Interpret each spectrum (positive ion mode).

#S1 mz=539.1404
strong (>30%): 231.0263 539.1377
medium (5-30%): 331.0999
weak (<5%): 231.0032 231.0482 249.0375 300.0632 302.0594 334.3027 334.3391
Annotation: Ion formula C22H28NaO14+; adduct and structure open. Observed at 3.7 min.
Chance of each structure for C22H28O14 [M+Na]+: Cc1cc(=O)c2c(O)c(O)c(OC3OC(COC4OC(C)C(O)C(O)C4O)C(O)C(O)C3O)cc2o1 9%; COc1cc(O)c2c(=O)c(OC3OC(COC4OC(C)C(O)C(O)C4O)C(O)C(O)C3O)coc2c1 5%; not listed 86%
Fragment ions: 231.0263 C10H8NaO5+; 231.0482 C7H12NaO7+; 249.0375 C10H10NaO6+; 331.0999 C12H20NaO9+; 539.1377 C22H28NaO14+ precursor

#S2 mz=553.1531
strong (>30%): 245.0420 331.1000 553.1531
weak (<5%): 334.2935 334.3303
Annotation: Ion formula C23H30NaO14+; adduct and structure open. Observed at 3.7 min.
Chance of each structure for C23H30O14 [M+Na]+: COc1c(O)c(OC2OC(COC3OC(C)C(O)C(O)C3O)C(O)C(O)C2O)cc2oc(C)cc(=O)c12 7%; 2-methylchromone glycoside 1, COc1c(OC2OC(COC3OC(C)C(O)C(O)C3O)C(O)C(O)C2O)cc2oc(C)cc(=O)c2c1O 6%; COc1cc2ccc(=O)oc2c(OC2OC(COC3OC(C)C(O)C(O)C3O)C(O)C(O)C2O)c1OC 5%; not listed 82%
Fragment ions: 245.0420 C11H10NaO5+; 331.1000 C12H20NaO9+; 553.1531 C23H30NaO14+ precursor

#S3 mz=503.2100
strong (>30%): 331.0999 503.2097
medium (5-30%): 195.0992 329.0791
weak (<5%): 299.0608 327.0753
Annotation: No confident match or formula. Observed at 4.0 min.

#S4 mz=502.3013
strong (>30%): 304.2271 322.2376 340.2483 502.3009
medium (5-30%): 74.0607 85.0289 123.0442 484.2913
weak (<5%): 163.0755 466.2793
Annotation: Ion C25H44NO9+, likely [M+H]+ of C25H43NO9; structure open. Likely class: Fatty Acyls. Observed at 4.2 min.
Fragment ions: 74.0607 C3H8NO+; 85.0289 C4H5O2+; 123.0442 C7H7O2+; 163.0755 C10H11O2+; 304.2271 C19H30NO2+; 322.2376 C19H32NO3+; 340.2483 C19H34NO4+; 466.2793 C25H40NO7+; 484.2913 C25H42NO8+; 502.3009 C25H44NO9+ precursor

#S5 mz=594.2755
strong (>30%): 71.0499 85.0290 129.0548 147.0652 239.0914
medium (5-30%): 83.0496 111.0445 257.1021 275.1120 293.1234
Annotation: Ion C26H44NO14+, likely [M+NH4]+ of C26H40O14; structure open. Observed at 4.3 min.
Fragment ions: 71.0499 C4H7O+; 83.0496 C5H7O+; 85.0290 C4H5O2+; 111.0445 C6H7O2+; 129.0548 C6H9O3+; 147.0652 C6H11O4+; 257.1021 C12H17O6+; 275.1120 C12H19O7+; 293.1234 C12H21O8+

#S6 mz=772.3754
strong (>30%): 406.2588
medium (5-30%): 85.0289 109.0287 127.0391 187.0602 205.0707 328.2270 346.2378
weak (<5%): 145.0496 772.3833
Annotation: Ion formula C37H58NO16+; adduct and structure open. Observed at 4.7 min.
Fragment ions: 85.0289 C4H5O2+; 109.0287 C6H5O2+; 127.0391 C6H7O3+; 145.0496 C6H9O4+; 187.0602 C8H11O5+; 205.0707 C8H13O6+; 328.2270 C21H30NO2+; 346.2378 C21H32NO3+; 406.2588 C23H36NO5+; 772.3833 C37H58NO16+ precursor

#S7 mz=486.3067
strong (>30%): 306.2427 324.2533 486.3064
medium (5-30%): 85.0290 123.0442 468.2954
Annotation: Ion C25H44NO8+, likely [M+H]+ of C25H43NO8; structure open. Observed at 4.7 min.
Fragment ions: 85.0290 C4H5O2+; 123.0442 C7H7O2+; 306.2427 C19H32NO2+; 324.2533 C19H34NO3+; 468.2954 C25H42NO7+; 486.3064 C25H44NO8+ precursor

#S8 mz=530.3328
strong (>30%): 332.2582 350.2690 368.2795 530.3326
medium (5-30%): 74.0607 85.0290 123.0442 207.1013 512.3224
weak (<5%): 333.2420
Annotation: Ion C27H48NO9+, likely [M+H]+ of C27H47NO9; structure open. Likely class: Fatty Acyls. Observed at 4.7 min.
Fragment ions: 74.0607 C3H8NO+; 85.0290 C4H5O2+; 123.0442 C7H7O2+; 207.1013 C12H15O3+; 332.2582 C21H34NO2+; 333.2420 C21H33O3+; 350.2690 C21H36NO3+; 368.2795 C21H38NO4+; 512.3224 C27H46NO8+; 530.3326 C27H48NO9+ precursor

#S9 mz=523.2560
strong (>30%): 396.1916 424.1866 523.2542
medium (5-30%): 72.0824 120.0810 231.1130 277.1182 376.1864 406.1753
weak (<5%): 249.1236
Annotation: Ion formula C28H35N4O6+; adduct and structure open. Likely class: Carboxylic acids and derivatives. Observed at 4.9 min.
Fragment ions: 120.0810 C8H10N+; 231.1130 C13H15N2O2+; 249.1236 C13H17N2O3+; 277.1182 C14H17N2O4+; 376.1864 C19H26N3O5+; 396.1916 C22H26N3O4+; 406.1753 C23H24N3O4+; 424.1866 C23H26N3O5+; 523.2542 C28H35N4O6+ precursor

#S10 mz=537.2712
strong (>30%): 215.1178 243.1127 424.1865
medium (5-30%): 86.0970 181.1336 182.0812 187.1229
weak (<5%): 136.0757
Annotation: Ion C29H37N4O6+, likely [M+H]+ of C29H36N4O6; structure open. Likely class: Carboxylic acids and derivatives. Observed at 5.0 min.
Fragment ions: 86.0970 C5H12N+; 136.0757 C8H10NO+; 181.1336 C10H17N2O+; 182.0812 C9H12NO3+; 187.1229 C12H15N2+; 215.1178 C13H15N2O+; 243.1127 C14H15N2O2+; 424.1865 C23H26N3O5+

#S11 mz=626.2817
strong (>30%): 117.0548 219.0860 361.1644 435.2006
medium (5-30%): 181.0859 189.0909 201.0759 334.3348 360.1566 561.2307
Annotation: Ion C30H44NO13+, likely [M+NH4]+ of C30H40O13; structure open. Likely class: 2-arylbenzofuran flavonoids. Observed at 5.3 min.
Fragment ions: 117.0548 C5H9O3+; 181.0859 C10H13O3+; 189.0909 C12H13O2+; 201.0759 C9H13O5+; 219.0860 C9H15O6+; 360.1566 C20H24O6+•; 361.1644 C20H25O6+; 435.2006 C23H31O8+; 561.2307 C29H37O11+

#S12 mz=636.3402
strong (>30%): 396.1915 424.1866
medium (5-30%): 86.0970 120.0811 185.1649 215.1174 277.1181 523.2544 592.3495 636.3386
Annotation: Ion C34H46N5O7+, likely [M+H]+ of C34H45N5O7; structure open. Likely class: Carboxylic acids and derivatives. Observed at 5.3 min.
Fragment ions: 86.0970 C5H12N+; 120.0811 C8H10N+; 185.1649 C10H21N2O+; 215.1174 C13H15N2O+; 277.1181 C14H17N2O4+; 396.1915 C22H26N3O4+; 424.1866 C23H26N3O5+; 523.2544 C28H35N4O6+; 592.3495 C33H46N5O5+; 636.3386 C34H46N5O7+ precursor

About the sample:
Sample origin: Althaea officinalis
Instrument: Orbitrap Fusion
Material: stem
Setting: botanical garden, adult live plants
Data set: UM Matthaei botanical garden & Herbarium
